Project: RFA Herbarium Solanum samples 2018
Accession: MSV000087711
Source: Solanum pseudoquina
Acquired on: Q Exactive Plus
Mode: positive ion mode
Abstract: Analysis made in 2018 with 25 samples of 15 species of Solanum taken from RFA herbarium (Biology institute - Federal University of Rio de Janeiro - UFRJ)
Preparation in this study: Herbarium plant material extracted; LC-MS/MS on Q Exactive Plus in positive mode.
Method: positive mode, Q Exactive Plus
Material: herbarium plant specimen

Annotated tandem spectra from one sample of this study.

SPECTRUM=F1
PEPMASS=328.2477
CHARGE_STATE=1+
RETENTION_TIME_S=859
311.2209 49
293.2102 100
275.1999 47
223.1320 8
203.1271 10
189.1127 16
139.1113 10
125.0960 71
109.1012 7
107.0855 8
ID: Composition C18H34NO4+; not identified further. Estimated probability 1.00.
Assigned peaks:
m/z 311.2209 C18H31O4+ loss of NH3
m/z 293.2102 C18H29O3+ loss of H2O + NH3
m/z 275.1999 C18H27O2+ loss of 2 H2O + NH3
m/z 203.1271 C10H19O4+
m/z 189.1127 C9H17O4+
m/z 139.1113 C9H15O+
m/z 125.0960 C8H13O+
m/z 109.1012 C8H13+
m/z 107.0855 C8H11+

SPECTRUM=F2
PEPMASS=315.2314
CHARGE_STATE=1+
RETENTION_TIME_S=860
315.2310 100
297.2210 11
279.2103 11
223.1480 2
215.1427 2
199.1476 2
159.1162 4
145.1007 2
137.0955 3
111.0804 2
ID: Likely formula C21H30O2 ([M+H]+, ion C21H31O2+). Likely class: Steroids and steroid derivatives. Estimated probability 0.77.
Assigned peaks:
m/z 315.2310 precursor
m/z 297.2210 C21H29O+ loss of H2O
m/z 279.2103 C21H27+ loss of 2 H2O
m/z 215.1427 C15H19O+
m/z 199.1476 C15H19+
m/z 159.1162 C12H15+
m/z 145.1007 C11H13+
m/z 137.0955 C9H13O+
m/z 111.0804 C7H11O+
Ranked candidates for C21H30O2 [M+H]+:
7-Dehydropregnenolone, CC(=O)C1CCC2C3=CC=C4CC(O)CCC4(C)C3CCC12C: 0.28
not listed: 0.72

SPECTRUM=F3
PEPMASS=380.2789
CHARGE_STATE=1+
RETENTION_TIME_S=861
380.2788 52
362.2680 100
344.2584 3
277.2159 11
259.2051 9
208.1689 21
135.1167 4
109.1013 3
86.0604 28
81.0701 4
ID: Likely formula C22H37NO4 ([M+H]+, ion C22H38NO4+). Estimated probability 0.72.
Assigned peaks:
m/z 380.2788 precursor
m/z 362.2680 C22H36NO3+ loss of H2O
m/z 277.2159 C18H29O2+
m/z 259.2051 C18H27O+
m/z 208.1689 C13H22NO+
m/z 86.0604 C4H8NO+
m/z 81.0701 C6H9+

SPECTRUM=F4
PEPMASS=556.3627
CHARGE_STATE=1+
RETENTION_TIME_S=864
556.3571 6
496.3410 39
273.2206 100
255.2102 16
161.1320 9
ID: Tentative composition C33H50NO6+. Estimated probability 0.80.
Assigned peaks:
m/z 556.3571 precursor
m/z 496.3410 C31H46NO4+ loss of C2H4O2
m/z 273.2206 C19H29O+
m/z 255.2102 C19H27+
m/z 161.1320 C12H17+

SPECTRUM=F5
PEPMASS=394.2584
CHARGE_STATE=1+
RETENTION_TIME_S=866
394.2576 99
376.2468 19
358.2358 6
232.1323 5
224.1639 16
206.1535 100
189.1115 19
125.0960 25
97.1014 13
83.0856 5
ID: Composition C22H36NO5+; not identified further. Estimated probability 1.00.
Assigned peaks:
m/z 394.2576 precursor
m/z 376.2468 C22H34NO4+ loss of H2O
m/z 232.1323 C14H18NO2+
m/z 224.1639 C13H22NO2+
m/z 206.1535 C13H20NO+
m/z 189.1115 C9H17O4+
m/z 125.0960 C8H13O+
m/z 97.1014 C7H13+
m/z 83.0856 C6H11+
